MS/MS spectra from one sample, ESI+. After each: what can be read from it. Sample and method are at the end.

{"spectrum": 1, "selectedIonMz": 610.5017, "chargeState": "1+", "ions": [[575.4698, 100, "C36H63O5+ loss of H2O + NH3"], [593.4785, 77, "C36H65O6+ loss of NH3"], [557.4556, 43, "C36H61O4+ loss of 2 H2O + NH3"], [610.5000, 43, "C36H68NO6+ (precursor)"], [279.2346, 30], [403.3582, 13, "C27H47O2+"], [277.2173, 9, "C18H29O2+"], [295.2230, 7], [539.4557, 6], [461.3644, 6]]}
C36H68NO6+; most likely C36H64O6 as [M+NH4]+. No structure assigned. Confidence 0.97. RT 2.2 min.

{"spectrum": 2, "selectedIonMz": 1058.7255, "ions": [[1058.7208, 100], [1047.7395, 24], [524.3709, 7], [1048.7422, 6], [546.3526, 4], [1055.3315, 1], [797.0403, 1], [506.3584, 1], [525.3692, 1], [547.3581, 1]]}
Not annotated. RT 2.4 min.

{"spectrum": 3, "selectedIonMz": 496.4212, "chargeState": "1+", "ions": [[496.4215, 100, "C26H58NO7+ (precursor)"], [283.1758, 66, "C12H27O7+"], [479.3942, 21, "C26H55O7+ loss of NH3"], [133.0856, 13], [89.0604, 9], [177.1111, 7], [184.0721, 4], [239.1475, 2], [195.1233, 2], [478.3326, 1]]}
C26H58NO7+; most likely C26H54O7 as [M+NH4]+. No structure assigned. Class: Organooxygen compounds. Confidence 0.99. RT 2.4 min.
Possible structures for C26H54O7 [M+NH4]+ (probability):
3,6,9,12,15,18-Hexaoxadotriacontan-1-ol, CCCCCCCCCCCCCCOCCOCCOCCOCCOCCOCCO (0.30)
CCCCCCCCCCCCC(C)OCCOCCOCCOCCOCCOCCO (in silico) (0.07)
other (0.63)

{"spectrum": 4, "selectedIonMz": 452.3943, "chargeState": "1+", "ions": [[452.3957, 100, "C24H54NO6+ (precursor)"], [239.1491, 95, "C10H23O6+"], [435.3691, 47, "C24H51O6+ loss of NH3"], [133.0851, 20], [89.0601, 12], [177.1118, 6], [195.1217, 3], [151.0946, 2]]}
C24H54NO6+; most likely C24H50O6 as [M+NH4]+. No structure assigned. Class: Organooxygen compounds. Confidence 0.98. RT 2.5 min.
Possible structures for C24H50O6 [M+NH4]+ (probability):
CCCCCCCCCCCCCCOCCOCCOCCOCCOCCO (0.43)
CCCCCCCCCCCCC(C)OCCOCCOCCOCCOCCO (in silico) (0.05)
other (0.52)

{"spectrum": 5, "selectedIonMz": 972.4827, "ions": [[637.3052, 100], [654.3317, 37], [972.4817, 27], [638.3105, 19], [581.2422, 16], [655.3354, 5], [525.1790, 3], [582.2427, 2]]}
Unassigned. RT 2.6 min.

{"spectrum": 6, "selectedIonMz": 466.3286, "chargeState": "1+", "ions": [[466.3311, 100, "C23H49NO6P+ (precursor)"], [294.3153, 26, "C20H40N+"], [448.3242, 13], [312.3243, 12, "C20H42NO+"], [392.2897, 4, "C20H43NO4P+ loss of C3H6O2"], [431.3510, 3], [403.3559, 2], [423.2959, 1], [423.2766, 1], [155.0097, 1]]}
C23H49NO6P+; most likely C23H48NO6P as [M+H]+. No structure assigned. Class: Glycerophospholipids. Confidence 0.97. RT 2.9 min.

{"spectrum": 7, "selectedIonMz": 592.4916, "chargeState": "1+", "ions": [[575.4694, 100, "C36H63O5+ loss of NH3"], [557.4587, 91, "C36H61O4+ loss of H2O + NH3"], [592.4937, 34, "C36H66NO5+ (precursor)"], [539.4463, 18, "C36H59O3+ loss of 2 H2O + NH3"], [279.2314, 14, "C18H31O2+"], [403.3546, 12, "C27H47O2+"], [521.4357, 8, "C36H57O2+ loss of H9NO3"], [511.4625, 7], [459.3814, 6, "C30H51O3+"], [387.3600, 6, "C27H47O+"]]}
C36H66NO5+; most likely C36H62O5 as [M+NH4]+. No structure assigned. Confidence 0.91. RT 2.9 min.

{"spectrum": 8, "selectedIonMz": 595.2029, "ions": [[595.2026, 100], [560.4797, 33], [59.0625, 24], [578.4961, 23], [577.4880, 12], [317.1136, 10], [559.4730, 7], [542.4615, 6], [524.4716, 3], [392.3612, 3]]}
Unknown. RT 3.0 min.

{"spectrum": 9, "selectedIonMz": 610.4323, "chargeState": "1+", "ions": [[610.4308, 100, "C34H60NO8+ (precursor)"], [417.3739, 66, "C28H49O2+"], [151.0743, 26, "C9H11O2+"], [557.3840, 19, "C34H53O6+ loss of 2 H2O + NH3"], [482.3754, 8, "C32H50O3+•"], [441.3695, 5, "C30H49O2+"], [593.4819, 3], [175.0732, 2], [575.4702, 2], [513.3999, 1]]}
C34H60NO8+; most likely C34H56O8 as [M+NH4]+. No structure assigned. Class: Prenol lipids. Confidence 1.00. RT 3.0 min.
Possible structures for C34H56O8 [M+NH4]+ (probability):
Cc1c(OC2OC(C(=O)O)C(O)C(O)C2O)cc2c(c1C)OC(C)(CCCC(C)CCCC(C)CCCC(C)C)CC2 (in silico) (0.19)
other (0.81)

{"spectrum": 10, "selectedIonMz": 579.2922, "chargeState": "1+", "ions": [[301.1406, 100, "C16H22NaO4+"], [561.4854, 24], [579.2870, 21, "C32H44NaO8+ (precursor)"], [543.4788, 7], [525.4647, 4], [279.2330, 3], [265.2126, 2], [301.0775, 2], [184.0739, 2]]}
Composition C32H44NaO8+; not identified further. Confidence 0.96. RT 3.2 min.

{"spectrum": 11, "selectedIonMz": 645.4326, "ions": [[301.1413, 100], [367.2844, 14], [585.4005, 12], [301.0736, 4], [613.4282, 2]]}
Unknown. RT 3.2 min.

{"spectrum": 12, "selectedIonMz": 624.4476, "chargeState": "1+", "ions": [[431.3884, 100, "C29H51O2+"], [624.4478, 69, "C35H62NO8+ (precursor)"], [165.0901, 33, "C10H13O2+"], [607.4191, 15, "C35H59O8+ loss of NH3"]]}
C35H62NO8+; most likely C35H58O8 as [M+NH4]+. No structure assigned. Class: Prenol lipids. Confidence 1.00. RT 3.2 min.
Possible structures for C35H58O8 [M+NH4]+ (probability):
Cc1c(C)c2c(c(C)c1OC1OC(C(=O)O)C(O)C(O)C1O)CCC(C)(CCCC(C)CCCC(C)CCCC(C)C)O2 (in silico) (0.23)
other (0.77)

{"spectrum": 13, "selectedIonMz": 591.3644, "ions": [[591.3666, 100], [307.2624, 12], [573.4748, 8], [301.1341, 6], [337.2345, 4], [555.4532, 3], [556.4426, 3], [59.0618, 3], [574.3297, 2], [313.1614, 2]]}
Unassigned. RT 3.3 min.

{"spectrum": 14, "selectedIonMz": 430.3904, "chargeState": "1+", "ions": [[430.3898, 100, "C25H52NO4+ (precursor)"], [297.2799, 19, "C19H37O2+"], [174.1500, 5], [156.1361, 2], [395.3946, 1], [413.3682, 1], [395.3499, 1, "C25H47O3+ loss of H2O + NH3"], [412.3759, 1, "C25H50NO3+ loss of H2O"], [413.3297, 1], [239.2352, 1]]}
Composition C25H52NO4+; not identified further. Class: Fatty Acyls. Confidence 1.00. RT 4.0 min.

{"spectrum": 15, "selectedIonMz": 576.4978, "chargeState": "1+", "ions": [[576.4982, 100, "C36H66NO4+ (precursor)"], [559.4722, 98, "C36H63O4+ loss of NH3"], [279.2328, 60, "C18H31O2+"], [541.4583, 11, "C36H61O3+ loss of H2O + NH3"], [447.3402, 3], [523.4460, 3], [95.0861, 3], [375.3252, 3], [261.2224, 2], [209.1514, 2]]}
C36H66NO4+; most likely C36H62O4 as [M+NH4]+. No structure assigned. Class: Fatty Acyls. Confidence 0.98. RT 4.0 min.

{"spectrum": 16, "selectedIonMz": 695.5092, "chargeState": "1+", "ions": [[695.5096, 100, "C37H73N2NaO6P+ (precursor)"], [636.4398, 18, "C34H64NNaO6P+ loss of C3H9N"], [512.4442, 14], [580.5369, 13], [678.5361, 1]]}
[M+Na]+ of SM 32:2;O2, C37H73N2O6P. Confidence 0.96. RT 4.5 min.

{"spectrum": 17, "selectedIonMz": 798.5670, "chargeState": "1+", "ions": [[780.5556, 100, "C44H79NO8P+ loss of H2O"], [798.5656, 78, "C44H81NO9P+ (precursor)"], [184.0724, 20, "C5H15NO4P+"], [391.2833, 16, "C24H39O4+"], [149.0222, 3]]}
C44H81NO9P+; most likely C44H80NO9P as [M+H]+. No structure assigned. Class: Glycerophospholipids. Confidence 0.91. RT 4.5 min.

{"spectrum": 18, "selectedIonMz": 429.3947, "chargeState": "1+", "ions": [[411.3847, 100, "C26H51O3+ loss of H2O"], [109.1014, 56, "C8H13+"], [393.3707, 47, "C26H49O2+ loss of 2 H2O"], [429.3918, 27, "C26H53O4+ (precursor)"], [127.1120, 11, "C8H15O+"], [267.2707, 7], [67.0557, 6], [412.3743, 4], [165.0917, 3], [249.0614, 3]]}
C26H53O4+; most likely C26H52O4 as [M+H]+. No structure assigned. Class: Fatty Acyls. Confidence 1.00. RT 4.6 min.

{"spectrum": 19, "selectedIonMz": 758.5674, "chargeState": "1+", "ions": [[758.5676, 100, "C42H81NO8P+ (precursor)"], [740.5576, 24, "C42H79NO7P+ loss of H2O"], [184.0730, 16, "C5H15NO4P+"], [599.4980, 1], [138.0919, 1], [741.5392, 1]]}
Lipid: PC 34:2 (C42H80NO8P, [M+H]+). RT 4.7 min.

{"spectrum": 20, "selectedIonMz": 661.5285, "chargeState": "1+", "ions": [[661.5286, 100, "C36H74N2O6P+ (precursor)"], [184.0730, 55, "C5H15NO4P+"], [643.5179, 2]]}
C36H74N2O6P+; most likely C36H73N2O6P as [M+H]+. No structure assigned. Class: Sphingolipids. Confidence 0.99. RT 4.7 min.

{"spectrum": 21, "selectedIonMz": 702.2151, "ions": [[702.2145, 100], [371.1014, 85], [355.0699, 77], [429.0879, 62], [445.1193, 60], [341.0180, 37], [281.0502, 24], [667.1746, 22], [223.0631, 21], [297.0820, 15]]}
Unassigned. RT 4.7 min.

{"spectrum": 22, "selectedIonMz": 798.5658, "chargeState": "1+", "ions": [[780.5547, 100, "C44H79NO8P+ loss of H2O"], [798.5643, 93, "C44H81NO9P+ (precursor)"], [184.0726, 24, "C5H15NO4P+"], [391.2860, 4]]}
C44H81NO9P+; most likely C44H80NO9P as [M+H]+. No structure assigned. Class: Glycerophospholipids. Confidence 0.91. RT 4.9 min.

{"spectrum": 23, "selectedIonMz": 697.5261, "chargeState": "1+", "ions": [[697.5270, 100, "C37H75N2NaO6P+ (precursor)"], [638.4536, 39, "C34H66NNaO6P+ loss of C3H9N"], [514.4608, 23], [695.3004, 1], [146.9814, 1]]}
[M+Na]+ of SM 32:1;O2, C37H75N2O6P. Confidence 0.96. RT 5.1 min.

{"spectrum": 24, "selectedIonMz": 723.5418, "chargeState": "1+", "ions": [[723.5423, 100, "C39H77N2NaO6P+ (precursor)"], [664.4701, 34, "C36H68NNaO6P+ loss of C3H9N"], [540.4765, 20], [721.2336, 1], [500.4838, 1]]}
C39H77N2NaO6P+; most likely C39H77N2O6P as [M+Na]+. No structure assigned. Class: Sphingolipids. Confidence 0.97. RT 5.3 min.

{"spectrum": 25, "selectedIonMz": 852.5603, "chargeState": "1+", "ions": [[575.5035, 100, "C37H67O4+"], [834.5994, 51], [835.5367, 17, "C43H80O13P+ loss of NH3"], [184.0721, 10]]}
phosphatidylinositol; PI 34:2; C43H79O13P; [M+NH4]+. Sum composition; the individual chains are not resolved. RT 5.3 min.

{"spectrum": 26, "selectedIonMz": 778.5388, "chargeState": "1+", "ions": [[778.5427, 100, "C44H77NO8P+ (precursor)"], [184.0735, 37, "C5H15NO4P+"], [355.0716, 34, "C19H16O5P+"], [743.1950, 33], [357.0695, 33], [371.1025, 32, "C20H20O5P+"], [373.1006, 31], [447.1197, 23], [431.0878, 22], [281.0517, 20]]}
phosphatidylcholine; PC 36:6; C44H76NO8P; [M+H]+. RT 5.4 min.

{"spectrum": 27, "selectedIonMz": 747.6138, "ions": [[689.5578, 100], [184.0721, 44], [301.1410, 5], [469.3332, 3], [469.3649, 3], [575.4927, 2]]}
No confident match or formula. RT 5.5 min.

{"spectrum": 28, "selectedIonMz": 444.4030, "chargeState": "1+", "ions": [[427.3795, 100, "C26H51O4+ loss of NH3"], [185.1166, 85, "C10H17O3+"], [444.4061, 25, "C26H54NO4+ (precursor)"], [315.2514, 19, "C18H35O4+"], [139.1110, 16, "C9H15O+"], [297.2440, 11], [203.1275, 6, "C10H19O4+"], [121.1019, 5, "C9H13+"], [427.3376, 3], [71.0862, 3]]}
C26H54NO4+; most likely C26H50O4 as [M+NH4]+. No structure assigned. Class: Fatty Acyls. Confidence 1.00. RT 5.5 min.
Possible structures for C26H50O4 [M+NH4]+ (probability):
Dioctyl sebacate, CCCCCCCCOC(=O)CCCCCCCCC(=O)OCCCCCCCC (0.30)
bis (2ethylhexyl) sebacate, CCCCC(CC)COC(=O)CCCCCCCCC(=O)OCC(CC)CCCC (0.09)
bis(6-methylheptyl) decanedioate, CC(C)CCCCCOC(=O)CCCCCCCCC(=O)OCCCCCC(C)C (0.07)
other (0.54)

{"spectrum": 29, "selectedIonMz": 752.5214, "chargeState": "1+", "ions": [[752.5212, 100, "C40H76NNaO8P+ (precursor)"], [693.4503, 13, "C37H67NaO8P+ loss of C3H9N"], [569.4550, 10], [547.4744, 3], [146.9814, 1, "C2H5NaO4P+"]]}
C40H76NNaO8P+; most likely C40H76NO8P as [M+Na]+. No structure assigned. Class: Glycerophospholipids. Confidence 0.98. RT 5.6 min.

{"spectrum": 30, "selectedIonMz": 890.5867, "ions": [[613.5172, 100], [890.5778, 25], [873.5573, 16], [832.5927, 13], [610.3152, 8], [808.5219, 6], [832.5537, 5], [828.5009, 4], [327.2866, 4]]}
Unknown. RT 5.7 min.

{"spectrum": 31, "selectedIonMz": 751.5731, "chargeState": "1+", "ions": [[751.5738, 100, "C41H81N2NaO6P+ (precursor)"], [692.5007, 38, "C38H72NNaO6P+ loss of C3H9N"], [568.5077, 22], [749.1771, 1], [528.5150, 1], [146.9809, 1]]}
[M+Na]+ of SM 36:2;O2, C41H81N2O6P. Confidence 0.96. RT 6.0 min.

{"spectrum": 32, "selectedIonMz": 828.5530, "chargeState": "1+", "ions": [[828.5532, 100, "C46H80NNaO8P+ (precursor)"], [769.4803, 18, "C43H71NaO8P+ loss of C3H9N"], [645.4855, 15], [770.5643, 3], [623.5040, 2], [146.9806, 1], [825.9061, 1]]}
C46H80NNaO8P+; most likely C46H80NO8P as [M+Na]+. No structure assigned. Class: Glycerophospholipids. Confidence 0.92. RT 6.0 min.

{"spectrum": 33, "selectedIonMz": 700.5724, "chargeState": "1+", "ions": [[682.5626, 100, "C40H76NO7+ loss of H2O"], [700.5780, 38, "C40H78NO8+ (precursor)"], [520.5099, 37, "C34H66NO2+"], [264.2690, 33, "C18H34N+"], [502.4930, 10], [538.5177, 7, "C34H68NO3+"], [282.2797, 3]]}
hexosylceramide; HexCer 18:1;O2/16:0; C40H77NO8; [M+H]+. RT 6.2 min.

{"spectrum": 34, "selectedIonMz": 758.5698, "chargeState": "1+", "ions": [[758.5691, 100, "C42H81NO8P+ (precursor)"], [184.0719, 26, "C5H15NO4P+"], [756.1544, 7], [124.9991, 3, "C2H6O4P+"], [496.3413, 3, "C24H51NO7P+"], [185.0649, 2], [184.8565, 2], [185.1674, 2], [184.9633, 1], [86.0966, 1, "C5H12N+"]]}
Lipid: PC 34:2 (C42H80NO8P, [M+H]+). RT 6.2 min.

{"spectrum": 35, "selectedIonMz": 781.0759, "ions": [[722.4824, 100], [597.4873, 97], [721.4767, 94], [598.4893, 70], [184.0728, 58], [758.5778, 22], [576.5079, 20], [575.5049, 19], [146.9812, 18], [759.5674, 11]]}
Unassigned. RT 6.2 min.

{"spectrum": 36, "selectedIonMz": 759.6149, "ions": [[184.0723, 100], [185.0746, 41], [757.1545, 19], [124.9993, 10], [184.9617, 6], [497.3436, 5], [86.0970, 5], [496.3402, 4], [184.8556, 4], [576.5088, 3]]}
No annotation. RT 6.3 min.

{"spectrum": 37, "selectedIonMz": 766.5749, "chargeState": "1+", "ions": [[766.5740, 100, "C44H81NO7P+ (precursor)"], [184.0728, 29, "C5H15NO4P+"], [625.5209, 11, "C41H69O4+"], [526.3303, 4, "C28H49NO6P+"], [764.1316, 2], [124.9998, 2, "C2H6O4P+"], [480.3456, 2, "C24H51NO6P+"], [339.2891, 1], [86.0972, 1]]}
Lipid: PC O-36:5 (C44H80NO7P, [M+H]+). RT 6.5 min.

{"spectrum": 38, "selectedIonMz": 742.5732, "chargeState": "1+", "ions": [[742.5732, 100, "C42H81NO7P+ (precursor)"], [184.0729, 33, "C5H15NO4P+"], [601.5198, 27, "C39H69O4+"], [502.3299, 3, "C26H49NO6P+"], [740.2058, 2], [124.9997, 2, "C2H6O4P+"], [480.3466, 2, "C24H51NO6P+"], [86.0969, 1]]}
[M+H]+ of PC O-34:3, C42H80NO7P (rule-based lipid annotation). RT 6.5 min.

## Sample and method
Run type: pooled QC
Method: reversed-phase LC-MS QTOF positive mode
Dataset: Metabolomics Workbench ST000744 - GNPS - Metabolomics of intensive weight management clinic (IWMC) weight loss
Tags: Metabolomics Workbench, ST000744, MS analysis
Repository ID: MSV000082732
